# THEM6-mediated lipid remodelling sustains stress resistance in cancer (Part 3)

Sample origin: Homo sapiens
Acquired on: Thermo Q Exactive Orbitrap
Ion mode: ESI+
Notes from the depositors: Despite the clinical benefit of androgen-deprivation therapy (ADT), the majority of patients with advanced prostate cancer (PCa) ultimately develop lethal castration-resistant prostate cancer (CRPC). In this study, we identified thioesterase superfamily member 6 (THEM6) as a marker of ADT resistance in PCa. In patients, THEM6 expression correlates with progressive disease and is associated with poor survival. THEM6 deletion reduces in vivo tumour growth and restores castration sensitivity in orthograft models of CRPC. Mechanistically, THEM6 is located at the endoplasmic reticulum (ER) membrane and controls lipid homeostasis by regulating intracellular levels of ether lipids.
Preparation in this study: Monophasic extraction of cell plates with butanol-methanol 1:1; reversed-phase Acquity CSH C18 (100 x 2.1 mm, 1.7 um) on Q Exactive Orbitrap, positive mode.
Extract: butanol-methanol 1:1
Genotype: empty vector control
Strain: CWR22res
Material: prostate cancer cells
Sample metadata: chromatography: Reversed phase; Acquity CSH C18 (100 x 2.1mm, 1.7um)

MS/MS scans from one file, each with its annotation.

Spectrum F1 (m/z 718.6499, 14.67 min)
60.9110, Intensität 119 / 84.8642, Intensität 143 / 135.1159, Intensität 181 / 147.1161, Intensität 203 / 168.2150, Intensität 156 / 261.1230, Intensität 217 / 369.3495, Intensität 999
Lipid: CE 22:4 (C49H80O2, [M+NH4]+).
Peaks: 369.3495: C27H45+; 147.1161: C11H15+; 135.1159: C10H15+

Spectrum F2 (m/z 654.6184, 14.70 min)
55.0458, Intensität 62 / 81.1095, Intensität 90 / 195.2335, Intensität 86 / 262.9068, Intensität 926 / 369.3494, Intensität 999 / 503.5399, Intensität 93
CE 17:1, C44H76O2, [M+NH4]+; cholesteryl ester by its class-specific fragments. The chain is known only by its carbons and double bonds.
Peaks: 369.3494: C27H45+

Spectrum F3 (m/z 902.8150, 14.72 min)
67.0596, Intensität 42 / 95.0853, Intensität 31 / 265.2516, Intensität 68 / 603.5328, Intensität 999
Lipid: TG 54:3 (C57H104O6, [M+NH4]+).
Peaks: 603.5328: C39H71O4+; 265.2516: C18H33O+

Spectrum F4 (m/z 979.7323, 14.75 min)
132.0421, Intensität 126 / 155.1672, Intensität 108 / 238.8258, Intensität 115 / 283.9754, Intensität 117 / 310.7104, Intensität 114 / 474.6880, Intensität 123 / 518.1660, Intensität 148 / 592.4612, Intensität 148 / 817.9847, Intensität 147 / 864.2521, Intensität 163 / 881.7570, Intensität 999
Unknown.

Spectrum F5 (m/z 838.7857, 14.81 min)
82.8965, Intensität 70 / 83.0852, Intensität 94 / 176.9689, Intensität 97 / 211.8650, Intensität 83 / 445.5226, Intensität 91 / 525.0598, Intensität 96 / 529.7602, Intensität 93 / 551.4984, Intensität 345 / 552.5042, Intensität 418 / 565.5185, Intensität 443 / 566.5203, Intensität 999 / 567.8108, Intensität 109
[M+NH4]+ of TG 49:0, C52H100O6 (rule-based lipid annotation).
Peaks: 565.5185: C36H69O4+; 83.0852: C6H11+

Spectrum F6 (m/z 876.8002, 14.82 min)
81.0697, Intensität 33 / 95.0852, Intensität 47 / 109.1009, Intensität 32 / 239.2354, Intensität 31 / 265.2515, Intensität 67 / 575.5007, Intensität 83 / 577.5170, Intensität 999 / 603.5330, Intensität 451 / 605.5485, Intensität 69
triacylglycerol; TG 52:2; C55H102O6; [M+NH4]+.
Peaks: 605.5485: C39H73O4+; 603.5330: C39H71O4+; 577.5170: C37H69O4+; 575.5007: C37H67O4+; 265.2515: C18H33O+; 95.0852: C7H11+

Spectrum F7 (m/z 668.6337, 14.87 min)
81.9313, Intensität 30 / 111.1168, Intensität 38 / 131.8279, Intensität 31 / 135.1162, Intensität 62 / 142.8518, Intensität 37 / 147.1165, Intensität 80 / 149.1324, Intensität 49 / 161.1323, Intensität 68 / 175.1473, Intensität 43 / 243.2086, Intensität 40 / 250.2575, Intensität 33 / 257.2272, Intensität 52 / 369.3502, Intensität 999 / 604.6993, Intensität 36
Lipid: CE 18:1 (C45H78O2, [M+NH4]+). Double-bond position and branching are not determined.
Peaks: 369.3502: C27H45+; 243.2086: C18H27+; 175.1473: C13H19+; 161.1323: C12H17+; 149.1324: C11H17+; 147.1165: C11H15+; 135.1162: C10H15+

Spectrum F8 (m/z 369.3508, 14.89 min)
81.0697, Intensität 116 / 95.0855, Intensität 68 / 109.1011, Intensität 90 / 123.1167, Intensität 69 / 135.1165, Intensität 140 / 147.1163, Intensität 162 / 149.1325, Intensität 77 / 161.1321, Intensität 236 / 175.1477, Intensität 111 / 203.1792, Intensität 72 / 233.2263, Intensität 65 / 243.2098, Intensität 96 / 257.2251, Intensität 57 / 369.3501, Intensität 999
Composition C27H45+; not identified further. Estimated probability 1.00.
Peaks: 369.3501: precursor; 257.2251: C19H29+; 243.2098: C18H27+; 233.2263: C17H29+; 203.1792: C15H23+; 175.1477: C13H19+; 161.1321: C12H17+; 149.1325: C11H17+; 147.1163: C11H15+; 135.1165: C10H15+; 123.1167: C9H15+; 109.1011: C8H13+; 95.0855: C7H11+; 81.0697: C6H9+

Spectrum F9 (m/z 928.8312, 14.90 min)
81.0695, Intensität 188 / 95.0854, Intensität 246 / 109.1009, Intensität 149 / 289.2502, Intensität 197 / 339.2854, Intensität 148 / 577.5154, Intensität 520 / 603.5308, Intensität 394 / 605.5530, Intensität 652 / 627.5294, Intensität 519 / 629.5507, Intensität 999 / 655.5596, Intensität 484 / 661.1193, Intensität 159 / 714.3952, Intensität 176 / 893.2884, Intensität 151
triacylglycerol; TG 56:4; C59H106O6; [M+NH4]+. Only the total of carbons and double bonds is known.
Peaks: 629.5507: C41H73O4+; 627.5294: C41H71O4+; 603.5308: C39H71O4+; 577.5154: C37H69O4+; 289.2502: C20H33O+; 109.1009: C8H13+; 95.0854: C7H11+; 81.0695: C6H9+

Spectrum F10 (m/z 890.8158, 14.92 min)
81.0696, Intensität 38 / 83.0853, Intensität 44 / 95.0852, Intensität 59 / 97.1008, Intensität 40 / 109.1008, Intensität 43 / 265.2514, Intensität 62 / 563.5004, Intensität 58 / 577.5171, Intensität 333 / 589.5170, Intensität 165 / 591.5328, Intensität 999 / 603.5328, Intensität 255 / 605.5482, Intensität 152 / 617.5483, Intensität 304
Lipid: TG 53:2 (C56H104O6, [M+NH4]+). Sum composition; the individual chains are not resolved.
Peaks: 617.5483: C40H73O4+; 605.5482: C39H73O4+; 603.5328: C39H71O4+; 591.5328: C38H71O4+; 589.5170: C38H69O4+; 577.5171: C37H69O4+; 563.5004: C36H67O4+; 265.2514: C18H33O+; 109.1008: C8H13+; 97.1008: C7H13+; 95.0852: C7H11+; 83.0853: C6H11+

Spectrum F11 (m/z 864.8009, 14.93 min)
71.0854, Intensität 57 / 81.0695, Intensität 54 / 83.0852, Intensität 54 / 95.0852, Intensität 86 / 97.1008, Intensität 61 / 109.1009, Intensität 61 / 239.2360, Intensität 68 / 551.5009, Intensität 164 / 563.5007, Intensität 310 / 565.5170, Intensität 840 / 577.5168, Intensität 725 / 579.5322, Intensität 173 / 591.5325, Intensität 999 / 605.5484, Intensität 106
Lipid: TG 51:1 (C54H102O6, [M+NH4]+).
Peaks: 605.5484: C39H73O4+; 591.5325: C38H71O4+; 579.5322: C37H71O4+; 577.5168: C37H69O4+; 565.5170: C36H69O4+; 563.5007: C36H67O4+; 551.5009: C35H67O4+; 239.2360: C16H31O+; 109.1009: C8H13+; 97.1008: C7H13+; 95.0852: C7H11+; 83.0852: C6H11+; 81.0695: C6H9+; 71.0854: C5H11+

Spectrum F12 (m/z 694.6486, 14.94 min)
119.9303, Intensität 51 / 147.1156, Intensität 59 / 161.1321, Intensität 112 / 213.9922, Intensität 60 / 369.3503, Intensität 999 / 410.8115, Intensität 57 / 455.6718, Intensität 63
[M+NH4]+ of CE 20:2, C47H80O2 (rule-based lipid annotation). Double-bond position and branching are not determined.
Peaks: 369.3503: C27H45+; 161.1321: C12H17+; 147.1156: C11H15+

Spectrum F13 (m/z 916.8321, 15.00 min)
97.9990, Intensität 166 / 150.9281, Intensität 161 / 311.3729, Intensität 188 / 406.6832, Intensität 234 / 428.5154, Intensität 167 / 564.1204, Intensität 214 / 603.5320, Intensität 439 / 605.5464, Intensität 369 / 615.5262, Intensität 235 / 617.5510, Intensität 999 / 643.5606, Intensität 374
[M+NH4]+ of TG 55:3, C58H106O6 (rule-based lipid annotation).
Peaks: 643.5606: C42H75O4+; 617.5510: C40H73O4+; 605.5464: C39H73O4+; 603.5320: C39H71O4+; 97.9990: C4H2O3+•

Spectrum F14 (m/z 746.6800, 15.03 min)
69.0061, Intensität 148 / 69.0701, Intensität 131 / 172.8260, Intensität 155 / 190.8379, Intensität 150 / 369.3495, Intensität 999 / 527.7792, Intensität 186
CE 24:4, C51H84O2, [M+NH4]+; cholesteryl ester by its class-specific fragments.
Peaks: 369.3495: C27H45+; 69.0701: C5H9+

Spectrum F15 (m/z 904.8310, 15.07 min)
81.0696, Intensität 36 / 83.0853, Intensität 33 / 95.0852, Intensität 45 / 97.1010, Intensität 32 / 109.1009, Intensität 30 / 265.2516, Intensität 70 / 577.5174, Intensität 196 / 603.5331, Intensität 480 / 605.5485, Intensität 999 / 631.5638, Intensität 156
Level 3: TG 54:2 | C57H106O6 | [M+NH4]+.
Peaks: 631.5638: C41H75O4+; 605.5485: C39H73O4+; 603.5331: C39H71O4+; 577.5174: C37H69O4+; 265.2516: C18H33O+; 95.0852: C7H11+

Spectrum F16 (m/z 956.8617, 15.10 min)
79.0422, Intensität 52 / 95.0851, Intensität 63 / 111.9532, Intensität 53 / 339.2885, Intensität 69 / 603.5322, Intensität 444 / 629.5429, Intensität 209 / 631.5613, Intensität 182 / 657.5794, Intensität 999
triacylglycerol; TG 58:4; C61H110O6; [M+NH4]+.
Peaks: 657.5794: C43H77O4+; 631.5613: C41H75O4+; 603.5322: C39H71O4+; 339.2885: C21H39O3+; 95.0851: C7H11+

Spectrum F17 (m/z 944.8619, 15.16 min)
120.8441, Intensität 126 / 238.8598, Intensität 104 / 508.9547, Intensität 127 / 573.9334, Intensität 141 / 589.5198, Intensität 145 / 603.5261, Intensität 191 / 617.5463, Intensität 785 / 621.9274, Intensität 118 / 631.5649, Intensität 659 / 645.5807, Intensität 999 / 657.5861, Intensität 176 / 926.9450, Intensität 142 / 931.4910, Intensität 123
Level 3: TG 57:3 | C60H110O6 | [M+NH4]+. Only the total of carbons and double bonds is known.
Peaks: 645.5807: C42H77O4+; 631.5649: C41H75O4+; 617.5463: C40H73O4+; 589.5198: C38H69O4+

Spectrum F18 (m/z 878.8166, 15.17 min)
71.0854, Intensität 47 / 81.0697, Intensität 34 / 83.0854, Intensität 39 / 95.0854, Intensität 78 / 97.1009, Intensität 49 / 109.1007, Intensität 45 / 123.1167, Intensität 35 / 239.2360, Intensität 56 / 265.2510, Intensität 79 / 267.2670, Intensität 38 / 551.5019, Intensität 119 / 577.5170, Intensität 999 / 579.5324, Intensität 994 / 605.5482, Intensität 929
[M+NH4]+ of TG 52:1, C55H104O6 (rule-based lipid annotation).
Peaks: 605.5482: C39H73O4+; 579.5324: C37H71O4+; 577.5170: C37H69O4+; 551.5019: C35H67O4+; 265.2510: C18H33O+; 239.2360: C16H31O+; 109.1007: C8H13+; 97.1009: C7H13+; 95.0854: C7H11+; 71.0854: C5H11+

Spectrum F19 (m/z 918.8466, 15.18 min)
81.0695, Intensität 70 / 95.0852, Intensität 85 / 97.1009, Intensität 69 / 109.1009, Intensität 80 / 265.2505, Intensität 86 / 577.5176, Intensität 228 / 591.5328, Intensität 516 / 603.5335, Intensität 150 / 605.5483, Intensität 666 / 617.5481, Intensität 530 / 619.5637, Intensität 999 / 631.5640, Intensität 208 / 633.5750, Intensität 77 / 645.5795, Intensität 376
Lipid: TG 55:2 (C58H108O6, [M+NH4]+).
Peaks: 645.5795: C42H77O4+; 631.5640: C41H75O4+; 619.5637: C40H75O4+; 617.5481: C40H73O4+; 605.5483: C39H73O4+; 603.5335: C39H71O4+; 591.5328: C38H71O4+; 577.5176: C37H69O4+; 265.2505: C18H33O+; 109.1009: C8H13+; 97.1009: C7H13+; 95.0852: C7H11+; 81.0695: C6H9+

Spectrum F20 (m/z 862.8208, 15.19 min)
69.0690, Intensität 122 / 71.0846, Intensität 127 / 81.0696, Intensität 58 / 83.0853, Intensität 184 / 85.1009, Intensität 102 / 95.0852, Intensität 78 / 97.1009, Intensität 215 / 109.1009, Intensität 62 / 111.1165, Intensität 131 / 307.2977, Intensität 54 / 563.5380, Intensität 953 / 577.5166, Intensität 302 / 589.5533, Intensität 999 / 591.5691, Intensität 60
Ion C55H108NO5+, likely [M+NH4]+ of C55H104O5; structure open. Estimated probability 0.99.
Peaks: 591.5691: C39H75O3+; 589.5533: C39H73O3+; 577.5166: C37H69O4+; 563.5380: C37H71O3+; 307.2977: C21H39O+; 111.1165: C8H15+; 109.1009: C8H13+; 97.1009: C7H13+; 95.0852: C7H11+; 85.1009: C6H13+; 83.0853: C6H11+; 81.0696: C6H9+; 71.0846: C5H11+; 69.0690: C5H9+

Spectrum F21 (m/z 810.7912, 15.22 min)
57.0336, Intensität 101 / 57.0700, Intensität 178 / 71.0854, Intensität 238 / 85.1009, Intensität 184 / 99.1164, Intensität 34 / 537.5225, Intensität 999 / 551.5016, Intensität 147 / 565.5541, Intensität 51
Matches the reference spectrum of TG O-48:0: C51H100O5, ion [M+NH4]+.
Peaks: 565.5541: C37H73O3+; 537.5225: C35H69O3+; 99.1164: C7H15+; 85.1009: C6H13+; 71.0854: C5H11+

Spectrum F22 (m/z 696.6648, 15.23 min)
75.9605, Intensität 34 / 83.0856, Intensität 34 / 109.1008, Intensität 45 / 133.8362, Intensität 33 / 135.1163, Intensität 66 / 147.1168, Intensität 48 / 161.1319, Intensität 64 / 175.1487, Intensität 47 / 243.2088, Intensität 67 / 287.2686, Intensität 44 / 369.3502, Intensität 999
Lipid: CE 20:1 (C47H82O2, [M+NH4]+).
Peaks: 369.3502: C27H45+; 243.2088: C18H27+; 161.1319: C12H17+; 147.1168: C11H15+; 135.1163: C10H15+; 109.1008: C8H13+

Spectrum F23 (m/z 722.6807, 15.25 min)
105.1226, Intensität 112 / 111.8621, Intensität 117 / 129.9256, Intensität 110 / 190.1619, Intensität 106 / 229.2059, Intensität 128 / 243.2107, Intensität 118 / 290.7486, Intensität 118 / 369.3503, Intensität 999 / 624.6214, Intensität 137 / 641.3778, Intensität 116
Lipid: CE 22:2 (C49H84O2, [M+NH4]+).
Peaks: 624.6214: C44H80O+•; 369.3503: C27H45+; 243.2107: C18H27+

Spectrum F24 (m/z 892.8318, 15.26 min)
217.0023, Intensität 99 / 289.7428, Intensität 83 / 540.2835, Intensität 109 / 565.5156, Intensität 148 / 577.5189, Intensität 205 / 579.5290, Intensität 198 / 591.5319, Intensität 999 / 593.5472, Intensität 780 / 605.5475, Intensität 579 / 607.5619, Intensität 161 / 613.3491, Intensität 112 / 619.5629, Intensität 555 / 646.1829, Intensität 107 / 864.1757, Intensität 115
Level 3: TG 53:1 | C56H106O6 | [M+NH4]+.
Peaks: 619.5629: C40H75O4+; 607.5619: C39H75O4+; 605.5475: C39H73O4+; 593.5472: C38H73O4+; 591.5319: C38H71O4+; 577.5189: C37H69O4+; 565.5156: C36H69O4+

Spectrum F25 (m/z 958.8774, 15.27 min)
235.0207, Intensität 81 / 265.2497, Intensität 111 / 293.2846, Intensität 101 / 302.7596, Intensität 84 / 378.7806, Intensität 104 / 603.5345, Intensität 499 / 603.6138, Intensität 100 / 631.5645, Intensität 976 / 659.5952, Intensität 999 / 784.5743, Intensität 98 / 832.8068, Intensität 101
[M+NH4]+ of TG 58:3, C61H112O6 (rule-based lipid annotation).
Peaks: 832.8068: C54H106NO4+; 659.5952: C43H79O4+; 631.5645: C41H75O4+; 603.5345: C39H71O4+

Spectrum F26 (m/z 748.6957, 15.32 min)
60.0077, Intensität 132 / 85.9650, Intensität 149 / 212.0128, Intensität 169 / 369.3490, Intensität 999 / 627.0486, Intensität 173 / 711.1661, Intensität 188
[M+NH4]+ of CE 24:3, C51H86O2 (rule-based lipid annotation). Double-bond position and branching are not determined.
Peaks: 369.3490: C27H45+; 60.0077: CH2NO2+

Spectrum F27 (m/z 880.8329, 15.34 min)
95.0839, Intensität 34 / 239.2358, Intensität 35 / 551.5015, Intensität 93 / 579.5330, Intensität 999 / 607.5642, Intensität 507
Lipid: TG 52:0 (C55H106O6, [M+NH4]+).
Peaks: 607.5642: C39H75O4+; 579.5330: C37H71O4+; 551.5015: C35H67O4+

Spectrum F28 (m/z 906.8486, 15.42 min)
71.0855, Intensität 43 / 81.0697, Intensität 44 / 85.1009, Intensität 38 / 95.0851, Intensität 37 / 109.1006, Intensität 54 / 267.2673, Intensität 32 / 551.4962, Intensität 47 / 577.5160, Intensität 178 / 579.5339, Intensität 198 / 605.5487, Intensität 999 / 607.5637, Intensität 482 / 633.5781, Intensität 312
triacylglycerol; TG 54:1; C57H108O6; [M+NH4]+.
Peaks: 633.5781: C41H77O4+; 607.5637: C39H75O4+; 605.5487: C39H73O4+; 579.5339: C37H71O4+; 577.5160: C37H69O4+; 109.1006: C8H13+; 81.0697: C6H9+; 71.0855: C5H11+

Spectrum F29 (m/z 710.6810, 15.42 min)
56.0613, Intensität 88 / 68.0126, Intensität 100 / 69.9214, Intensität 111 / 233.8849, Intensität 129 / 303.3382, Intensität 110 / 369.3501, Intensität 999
cholesteryl ester; CE 21:1; C48H84O2; [M+NH4]+. Double-bond position and branching are not determined.
Peaks: 369.3501: C27H45+; 68.0126: C3H2NO+

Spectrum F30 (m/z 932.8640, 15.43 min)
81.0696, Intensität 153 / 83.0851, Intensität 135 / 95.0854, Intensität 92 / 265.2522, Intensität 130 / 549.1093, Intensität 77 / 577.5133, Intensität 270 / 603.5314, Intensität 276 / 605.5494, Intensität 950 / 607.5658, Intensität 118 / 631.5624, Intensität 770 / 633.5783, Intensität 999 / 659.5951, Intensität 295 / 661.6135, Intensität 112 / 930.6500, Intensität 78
triacylglycerol; TG 56:2; C59H110O6; [M+NH4]+.
Peaks: 661.6135: C43H81O4+; 659.5951: C43H79O4+; 633.5783: C41H77O4+; 631.5624: C41H75O4+; 607.5658: C39H75O4+; 605.5494: C39H73O4+; 603.5314: C39H71O4+; 265.2522: C18H33O+; 95.0854: C7H11+; 83.0851: C6H11+; 81.0696: C6H9+
